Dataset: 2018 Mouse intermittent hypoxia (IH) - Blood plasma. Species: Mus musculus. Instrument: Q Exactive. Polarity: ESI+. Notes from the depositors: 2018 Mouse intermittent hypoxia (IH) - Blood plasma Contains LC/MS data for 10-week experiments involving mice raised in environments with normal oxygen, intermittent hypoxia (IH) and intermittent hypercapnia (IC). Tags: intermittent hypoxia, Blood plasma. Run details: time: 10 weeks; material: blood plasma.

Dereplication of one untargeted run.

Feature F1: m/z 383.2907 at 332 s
365.3059 4
324.2534 6 <C19H34NO3+ (C2H5NO lost)>
254.1389 5 <C13H20NO4+ (C8H19N lost)>
213.1320 7
212.1285 69 <C11H18NO3+ (C10H21NO lost)>
195.1216 12
194.1182 100 <C11H16NO2+ (C10H23NO2 lost)>
176.1074 23 <C11H14NO+>
167.1069 19 <C10H15O2+>
166.1229 13 <C10H16NO+>
149.0963 11 <C10H13O+>
148.1125 8 <C10H14N+>
134.0968 10 <C9H12N+>
131.0860 3
125.0600 4
121.1014 18 <C9H13+>
111.0443 3
95.0856 5 <C7H11+>
93.0699 3
81.0700 4
71.0858 9 <C5H11+>
57.0704 7 <C4H9+>
Annotation?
Likely formula C21H35NO4 ([M+NH4]+, ion C21H39N2O4+).

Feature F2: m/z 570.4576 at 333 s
372.2315 3
371.2278 14 <C16H35O9+ (C13H29N lost)>
221.1387 2
177.1125 18 <C8H17O4+>
134.0898 4
133.0863 60 <C6H13O3+>
117.0912 3
107.0706 2
90.0632 4
89.0598 100 <C4H9O2+>
87.0442 4
85.1014 5 <C6H13+>
81.0701 2
73.0651 3
71.0858 11 <C5H11+>
57.0704 9 <C4H9+>
Annotation?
Likely formula C29H60O9 ([M+NH4]+, ion C29H64NO9+). Likely class: Organooxygen compounds.
Candidates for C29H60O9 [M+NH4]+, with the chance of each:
  CCCCCCCCCCCC(C)OCCOCCOCCOCCOCCOCCOCCOCCO (0.26)
  CCCCCCCCCCCCCOCCOCCOCCOCCOCCOCCOCCOCCO (0.14)
  CCCCCCCCCCC(CC)OCCOCCOCCOCCOCCOCCOCCOCCO (in silico) (0.04)
  CCCCCCC(CCCCCC)OCCOCCOCCOCCOCCOCCOCCOCCO (in silico) (0.03)
  none of these (0.53)

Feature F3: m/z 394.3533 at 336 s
378.3293 4
377.3258 15 <C21H45O5+ (NH3 lost)>
196.1268 5
195.1234 62 <C8H19O5+ (C13H29N lost)>
177.1125 8
151.0968 8 <C6H15O4+>
134.0897 3
133.0863 47
123.1173 2
121.1014 2
109.1014 3
107.0704 7 <C4H11O3+>
95.0856 5 <C7H11+>
90.0631 4
89.0598 100
85.1013 15 <C6H13+>
83.0857 4
81.0700 3
73.0650 2
71.0858 20 <C5H11+>
69.0702 4
57.0704 21 <C4H9+>
Identity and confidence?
Likely formula C21H44O5 ([M+NH4]+, ion C21H48NO5+). Likely class: Organooxygen compounds.
Candidates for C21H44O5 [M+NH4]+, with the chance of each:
  2-[2-[2-(2-tridecoxyethoxy)ethoxy]ethoxy]ethanol, CCCCCCCCCCCCCOCCOCCOCCOCCO (0.30)
  2-[2-[2-[2-(11-methyldodecoxy)ethoxy]ethoxy]ethoxy]ethanol, CC(C)CCCCCCCCCCOCCOCCOCCOCCO (0.05)
  none of these (0.65)

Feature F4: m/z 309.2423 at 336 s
277.2163 100 <C18H29O2+ (CH4O lost)>
268.3001 35
259.2061 32 <C18H27O+ (CH6O2 lost)>
231.2108 31 <C17H27+ (C2H6O3 lost)>
149.1326 35 <C11H17+ (C8H16O3 lost)>
135.1172 31 <C10H15+ (C9H18O3 lost)>
133.1016 30 <C10H13+ (C9H20O3 lost)>
121.1015 34 <C9H13+ (C10H20O3 lost)>
109.1014 53 <C8H13+>
107.0857 39 <C8H11+>
97.1012 48 <C7H13+>
95.0856 80 <C7H11+>
93.0699 41 <C7H9+>
83.0857 75 <C6H11+>
81.0700 63 <C6H9+>
79.0545 28 <C6H7+>
71.0859 41 <C5H11+>
69.0702 61 <C5H9+>
67.0546 43 <C5H7+>
60.0448 44
57.0703 51 <C4H9+>
55.0547 31 <C4H7+>
Best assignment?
The ion is C19H33O3+. Likely class: Fatty Acyls.

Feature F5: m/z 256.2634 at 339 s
256.2636 100 <C16H34NO+ precursor>
116.1072 3 <C6H14NO+ (C10H20 lost)>
111.0438 1
107.0855 1
102.0914 6 <C5H12NO+ (C11H22 lost)>
96.9297 1
95.0856 1 <C7H11+ (C9H23NO lost)>
89.0598 1
88.0758 11 <C4H10NO+ (C12H24 lost)>
85.1013 1 <C6H13+ (C10H21NO lost)>
85.0649 1
83.0856 1 <C6H11+ (C10H23NO lost)>
81.0700 1 <C6H9+ (C10H25NO lost)>
74.0603 1 <C3H8NO+ (C13H26 lost)>
73.9297 1
72.0046 1
71.0859 3 <C5H11+ (C11H23NO lost)>
69.0702 1 <C5H9+ (C11H25NO lost)>
57.0704 5 <C4H9+ (C12H25NO lost)>
Annotation?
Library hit: Palmitamide; C16H33NO; [M+H]+; CCCCCCCCCCCCCCCC(N)=O. Lipid shorthand: FA 16:0 amide. The spectrum does not place double bonds or branches. (Lipids and lipid-like molecules > Fatty Acyls)

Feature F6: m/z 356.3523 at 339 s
339.3459 21
338.3420 100 <C22H44NO+ (H2O lost)>
321.3154 32 <C22H41O+ (H2O + NH3 lost)>
303.3050 25 <C22H39+ (2 H2O + NH3 lost)>
149.1326 17 <C11H17+>
135.1173 28 <C10H15+>
123.1170 18 <C9H15+>
121.1016 25 <C9H13+>
111.1171 23 <C8H15+>
109.1013 29 <C8H13+>
97.1013 46 <C7H13+>
97.0649 17 <C6H9O+>
95.0856 46 <C7H11+>
93.0700 18 <C7H9+>
93.0368 15
83.0857 52 <C6H11+>
81.0701 53 <C6H9+>
71.0858 27 <C5H11+>
69.0702 47 <C5H9+>
67.0546 19 <C5H7+>
57.0704 44 <C4H9+>
55.0547 18 <C4H7+>
Which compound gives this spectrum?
Likely formula C22H45NO2 ([M+H]+, ion C22H46NO2+).
Candidates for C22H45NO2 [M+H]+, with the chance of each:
  NC(=O)CCCCCCCCCCCCCCCCCCCCCO (in silico) (0.06)
  none of these (0.94)

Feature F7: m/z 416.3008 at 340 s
228.1313 4
227.1279 28 <C12H19O4+ (C10H23NO2 lost)>
172.0687 9
171.0654 100 <C8H11O4+>
154.0583 4
153.0549 57 <C8H9O3+>
149.0236 5 <C8H5O3+>
135.0445 7 <C8H7O2+>
125.0601 18 <C7H9O2+>
107.0493 2
81.0701 3
79.0544 2
71.0858 7 <C5H11+>
69.0702 3
57.0704 5 <C4H9+>
What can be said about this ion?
The ion is C22H42NO6+. Likely class: Carboxylic acids and derivatives.

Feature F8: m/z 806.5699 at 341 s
185.0772 4
184.0739 100 <C5H15NO4P+>
146.9821 11
125.0002 5 <C2H6O4P+>
86.0965 17 <C5H12N+>
60.0812 3
What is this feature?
[M+H]+ of PC 38:6, C46H80NO8P.

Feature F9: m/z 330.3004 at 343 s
299.2579 100 <C18H35O3+ (CH5N lost)>
281.2477 27 <C18H33O2+ (CH7NO lost)>
263.2373 33 <C18H31O+ (CH9NO2 lost)>
253.2530 9 <C17H33O+ (C2H7NO2 lost)>
245.2270 36 <C18H29+ (CH11NO3 lost)>
155.1432 24 <C10H19O+ (C9H21NO2 lost)>
133.1014 17 <C10H13+ (C9H27NO3 lost)>
125.1329 9 <C9H17+>
123.1172 22 <C9H15+>
121.1014 9 <C9H13+>
119.0858 10 <C9H11+>
111.1171 21 <C8H15+>
109.1014 32 <C8H13+>
97.1013 38 <C7H13+>
95.0856 52 <C7H11+>
83.0857 46 <C6H11+>
81.0700 47 <C6H9+>
71.0858 36 <C5H11+>
69.0702 23 <C5H9+>
67.0546 9 <C5H7+>
57.0704 33 <C4H9+>
55.0548 10 <C4H7+>
What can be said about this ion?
The ion is C19H40NO3+.

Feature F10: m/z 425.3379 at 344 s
278.1753 12
241.1265 8
240.1232 74 <C12H18NO4+ (C12H27N lost)>
223.1163 14
222.1127 100 <C12H16NO3+>
212.1286 12 <C11H18NO3+>
195.1216 6
194.1183 59 <C11H16NO2+>
176.1075 17 <C11H14NO+>
167.1069 13 <C10H15O2+>
166.1230 16 <C10H16NO+>
149.0965 7 <C10H13O+>
123.1172 6 <C9H15+>
121.1015 12 <C9H13+>
109.1014 9 <C8H13+>
95.0857 12 <C7H11+>
83.0857 6 <C6H11+>
81.0701 8 <C6H9+>
71.0858 23 <C5H11+>
69.0702 7 <C5H9+>
67.0546 6 <C5H7+>
57.0704 19 <C4H9+>
Identity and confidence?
Likely formula C24H41NO4 ([M+NH4]+, ion C24H45N2O4+).

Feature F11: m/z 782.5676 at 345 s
599.5017 3
185.0773 3
184.0740 100
146.9822 63 <C2H5NaO4P+>
125.0003 5
109.1015 3
97.1014 3
95.0856 6 <C7H11+>
86.0966 41 <C5H12N+>
85.1013 2
83.0857 4
81.0701 5 <C6H9+>
71.0859 4
71.0733 2
69.0703 3
67.0546 3
60.0813 2
57.0704 4 <C4H9+>
What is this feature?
The ion is C42H82NNaO8P+. Likely class: Glycerophospholipids.

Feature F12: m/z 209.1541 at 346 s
209.1543 61 <C13H21O2+ precursor>
191.1440 16 <C13H19O+ (H2O lost)>
174.1359 18
173.1329 59 <C13H17+ (2 H2O lost)>
163.1486 14 <C12H19+ (CH2O2 lost)>
149.1328 29 <C11H17+ (C2H4O2 lost)>
149.0964 11 <C10H13O+ (C3H8O lost)>
147.1173 15 <C11H15+ (C2H6O2 lost)>
131.0861 33 <C10H11+ (C3H10O2 lost)>
121.1018 15 <C9H13+ (C4H8O2 lost)>
114.0918 15
109.1014 22 <C8H13+ (C5H8O2 lost)>
107.0858 39 <C8H11+ (C5H10O2 lost)>
97.0651 27 <C6H9O+ (C7H12O lost)>
95.0857 92 <C7H11+ (C6H10O2 lost)>
93.0701 35 <C7H9+ (C6H12O2 lost)>
91.0544 12 <C7H7+ (C6H14O2 lost)>
83.0857 17 <C6H11+ (C7H10O2 lost)>
81.0701 100 <C6H9+ (C7H12O2 lost)>
79.0545 22 <C6H7+ (C7H14O2 lost)>
67.0546 47 <C5H7+ (C8H14O2 lost)>
59.0371 17
Annotation?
The ion is C13H21O2+.

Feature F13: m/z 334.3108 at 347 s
334.3107 33 <C22H40NO+ precursor>
318.2878 14
317.2842 62 <C22H37O+ (NH3 lost)>
299.2736 8 <C22H35+ (H2O + NH3 lost)>
163.1483 10 <C12H19+ (C10H21NO lost)>
151.1482 9 <C11H19+ (C11H21NO lost)>
149.1328 18 <C11H17+ (C11H23NO lost)>
147.1172 8 <C11H15+ (C11H25NO lost)>
137.1331 16 <C10H17+ (C12H23NO lost)>
135.1173 23 <C10H15+ (C12H25NO lost)>
133.1016 12 <C10H13+>
123.1171 35 <C9H15+>
121.1015 29 <C9H13+>
109.1015 62 <C8H13+>
107.0857 19 <C8H11+>
97.1014 15 <C7H13+>
95.0856 100 <C7H11+>
93.0700 17 <C7H9+>
83.0857 20 <C6H11+>
81.0701 83 <C6H9+>
69.0702 16 <C5H9+>
67.0546 52 <C5H7+>
Which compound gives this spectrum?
The ion is C22H40NO+. Likely class: Fatty Acyls.

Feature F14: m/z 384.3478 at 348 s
339.3457 29
338.3421 100 <C22H44NO+ (CH2O2 lost)>
321.3156 31 <C22H41O+ (CH5NO2 lost)>
303.3048 20 <C22H39+ (CH7NO3 lost)>
149.1329 11 <C11H17+>
135.1173 19 <C10H15+>
123.1174 10 <C9H15+>
121.1016 20 <C9H13+>
114.0917 14 <C6H12NO+>
111.1171 19 <C8H15+>
109.1015 19 <C8H13+>
107.0858 10 <C8H11+>
100.0759 13 <C5H10NO+>
97.1014 35 <C7H13+>
95.0857 27 <C7H11+>
85.1013 10 <C6H13+>
83.0858 33 <C6H11+>
81.0701 26 <C6H9+>
71.0859 19 <C5H11+>
69.0703 29 <C5H9+>
57.0704 22 <C4H9+>
55.0548 11 <C4H7+>
Which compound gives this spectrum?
Likely formula C23H45NO3 ([M+H]+, ion C23H46NO3+).
Candidates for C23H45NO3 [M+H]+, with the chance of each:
  23-amino-23-oxotricosanoic acid, NC(=O)CCCCCCCCCCCCCCCCCCCCCC(=O)O (0.14)
  none of these (0.86)

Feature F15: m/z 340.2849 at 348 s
340.2849 39 <C20H38NO3+ precursor>
322.2744 5 <C20H36NO2+ (H2O lost)>
226.1803 7 <C13H24NO2+ (C7H14O lost)>
199.1530 12
198.1496 98 <C11H20NO2+ (C9H18O lost)>
180.1387 23 <C11H18NO+ (C9H20O2 lost)>
169.1783 12
168.1749 100 <C11H22N+ (C9H16O3 lost)>
162.1279 8 <C11H16N+ (C9H22O3 lost)>
152.1437 5 <C10H18N+ (C10H20O3 lost)>
140.1439 5 <C9H18N+>
135.1174 5 <C10H15+>
109.1014 11 <C8H13+>
95.0856 29 <C7H11+>
84.0446 20 <C4H6NO+>
82.0653 7 <C5H8N+>
81.0701 21 <C6H9+>
70.0655 42 <C4H8N+>
69.0702 11 <C5H9+>
67.0546 10 <C5H7+>
58.0656 5 <C3H8N+>
58.0292 14 <C2H4NO+>
Annotation?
The ion is C20H38NO3+.

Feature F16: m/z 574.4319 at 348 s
540.4005 7
539.3967 21 <C31H55O7+ (H2O + NH3 lost)>
385.2956 21 <C22H41O5+ (C9H19NO3 lost)>
301.1652 17 <C15H25O6+>
283.1545 9 <C15H23O5+>
173.1177 31 <C9H17O3+>
155.1069 12 <C9H15O2+>
129.0551 43 <C6H9O3+>
111.0444 100 <C6H7O2+>
109.1015 77 <C8H13+>
97.1012 7 <C7H13+>
95.0857 23 <C7H11+>
95.0493 8 <C6H7O+>
85.1014 11 <C6H13+>
83.0858 13 <C6H11+>
83.0494 29 <C5H7O+>
81.0701 14 <C6H9+>
81.0338 38 <C5H5O+>
71.0859 17 <C5H11+>
69.0339 26 <C4H5O+>
67.0547 36 <C5H7+>
57.0704 17 <C4H9+>
Best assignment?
Likely formula C31H56O8 ([M+NH4]+, ion C31H60NO8+).

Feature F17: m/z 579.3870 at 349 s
579.3870 100 <C31H56NaO8+ precursor>
478.3162 1
471.1848 1
392.7845 2
374.7147 2
323.1469 2 <C15H24NaO6+>
255.7108 1
195.1003 2 <C9H16NaO3+>
155.1061 1 <C9H15O2+>
133.0865 3
129.0549 2 <C6H9O3+>
109.1014 5 <C8H13+>
102.0676 2
98.0746 1
95.0857 2 <C7H11+>
89.0597 12
83.0856 2 <C6H11+>
83.0494 2 <C5H7O+>
82.9921 1
71.0858 5 <C5H11+>
67.0545 1 <C5H7+>
57.0703 2 <C4H9+>
Which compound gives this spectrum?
Likely formula C31H56O8 ([M+Na]+, ion C31H56NaO8+). Another ion of the same compound would help confirm this.

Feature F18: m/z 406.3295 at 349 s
406.3290 100 <C23H45NNaO3+ precursor>
389.3415 4
361.3272 22
360.3241 81 <C22H43NNaO+ (CH2O2 lost)>
349.9500 4
309.3560 3
250.1786 4 <C13H25NNaO2+ (C10H20O lost)>
130.0750 4
109.1015 5 <C8H13+>
95.8600 3
95.0856 13 <C7H11+>
89.0598 6
85.1013 6 <C6H13+>
83.0858 4 <C6H11+>
81.0703 5 <C6H9+>
69.0703 4 <C5H9+>
67.0547 4 <C5H7+>
57.0703 6 <C4H9+>
57.0341 4 <C3H5O+>
50.9728 3
What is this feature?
Likely formula C23H45NO3 ([M+Na]+, ion C23H45NNaO3+). Another ion of the same compound would help confirm this.

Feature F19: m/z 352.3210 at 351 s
352.3211 75 <C22H42NO2+ precursor>
111.1172 2
103.0754 5 <C5H11O2+>
97.1013 6 <C7H13+>
95.0855 7 <C7H11+>
88.0758 100 <C4H10NO+>
83.0857 8 <C6H11+>
81.0700 8 <C6H9+>
69.0702 7 <C5H9+>
55.0548 3
What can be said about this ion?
Likely formula C22H41NO2 ([M+H]+, ion C22H42NO2+). Likely class: Oxazinanes.
Candidates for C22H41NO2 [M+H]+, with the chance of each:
  1-morpholin-4-yloctadec-9-en-1-one, CCCCCCCCC=CCCCCCCCC(=O)N1CCOCC1 (0.45)
  none of these (0.55)

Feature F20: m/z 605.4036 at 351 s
605.4025 100 <C33H58NaO8+ precursor>
564.4096 7
429.4129 7
402.7888 7
318.7969 6
279.9651 7
220.7918 6
203.1287 15 <C10H19O4+>
197.0234 6
129.0550 7 <C6H9O3+>
125.0965 9 <C8H13O+>
111.0443 57 <C6H7O2+>
98.9578 6
97.1013 25 <C7H13+>
95.0856 11 <C7H11+>
83.0857 6 <C6H11+>
83.0493 9 <C5H7O+>
81.0335 6 <C5H5O+>
69.0703 7 <C5H9+>
69.0338 12 <C4H5O+>
67.0546 8 <C5H7+>
57.0703 12 <C4H9+>
Best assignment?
Likely formula C33H58O8 ([M+Na]+, ion C33H58NaO8+). Another ion of the same compound would help confirm this.

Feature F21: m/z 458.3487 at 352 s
311.1852 5
255.1229 28
254.0645 2
222.8091 2
199.0608 22 <C9H11O5+>
185.1172 2
182.0536 8
181.0499 100 <C9H9O4+>
157.0497 17 <C7H9O4+>
155.0706 3
153.0551 9 <C8H9O3+>
141.0553 10 <C7H9O3+>
139.0397 13 <C7H7O3+>
137.0604 4 <C8H9O2+>
135.1173 2
109.1014 2
109.0651 48 <C7H9O+>
97.0649 2
95.0857 2
81.0701 4
71.0858 16 <C5H11+>
57.0704 10 <C4H9+>
What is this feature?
The ion is C25H48NO6+.

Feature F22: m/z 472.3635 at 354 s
283.1905 7 <C16H27O4+ (C10H23NO2 lost)>
172.0687 8
171.0654 100 <C8H11O4+>
154.0582 7
153.0549 74 <C8H9O3+>
135.0445 6 <C8H7O2+>
125.0601 15 <C7H9O2+>
81.0701 3
79.0544 2
71.0858 6 <C5H11+>
57.0704 5 <C4H9+>
Which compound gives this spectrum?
Likely formula C26H46O6 ([M+NH4]+, ion C26H50NO6+).

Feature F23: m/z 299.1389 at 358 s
299.1392 100 <C17H19N2O3+ precursor>
284.1156 4 <C16H16N2O3+•>
283.1079 1 <C16H15N2O3+ (CH4 lost)>
272.1473 3
271.1443 14 <C16H19N2O2+ (CO lost)>
257.1286 5 <C15H17N2O2+ (C2H2O lost)>
256.1201 1
255.1494 1 <C16H19N2O+ (CO2 lost)>
255.1127 10 <C15H15N2O2+ (C2H4O lost)>
254.1177 2 <C16H16NO2+ (CH3NO lost)>
240.1259 4 <C15H16N2O+•>
239.1178 6 <C15H15N2O+ (C2H4O2 lost)>
227.1184 2 <C14H15N2O+ (C3H4O2 lost)>
226.1108 2 <C14H14N2O+•>
225.1026 4 <C14H13N2O+ (C3H6O2 lost)>
213.1343 1
212.1313 4 <C14H16N2+•>
212.1074 1 <C14H14NO+ (C3H5NO2 lost)>
211.1233 3 <C14H15N2+ (C3H4O3 lost)>
211.0872 1 <C13H11N2O+ (C4H8O2 lost)>
198.1161 2 <C13H14N2+•>
197.1080 1 <C13H13N2+ (C4H6O3 lost)>
What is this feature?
Formula only (level 4): ion C17H19N2O3+; adduct uncertain.

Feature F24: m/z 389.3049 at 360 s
389.3054 100 <C25H41O3+ precursor>
372.2986 25
371.2947 63 <C25H39O2+ (H2O lost)>
347.2940 16 <C23H39O2+ (C2H2O lost)>
329.2850 5 <C23H37O+ (C2H4O2 lost)>
177.0915 29 <C11H13O2+>
165.0912 16 <C10H13O2+>
161.0963 15 <C11H13O+>
149.0235 54 <C8H5O3+>
147.0807 8 <C10H11O+>
140.8336 5
135.0809 6 <C9H11O+>
133.1018 5 <C10H13+>
109.0651 23 <C7H9O+>
105.0704 5 <C8H9+>
97.1012 6 <C7H13+>
97.0651 5 <C6H9O+>
95.0857 7 <C7H11+>
81.0702 8 <C6H9+>
71.0858 18 <C5H11+>
69.0702 5 <C5H9+>
57.0704 10 <C4H9+>
Which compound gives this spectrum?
The ion is C25H41O3+.

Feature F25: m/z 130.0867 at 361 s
130.0866 44 <C6H12NO2+ precursor>
115.9642 2
114.0554 4
113.9639 13
97.0097 5
88.0759 3
88.0507 3
88.0043 9
87.0040 21
85.0844 4
85.0397 8
84.0809 100 <C5H10N+ (CH2O2 lost)>
70.0654 3
60.0450 2
59.0609 11
Best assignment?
Likely formula C6H11NO2 ([M+H]+, ion C6H12NO2+). Likely class: Carboxylic acids and derivatives.
Candidates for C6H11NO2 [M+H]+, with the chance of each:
  Pipecolic acid, O=C(O)C1CCCCN1 (0.29)
  none of these (0.71)
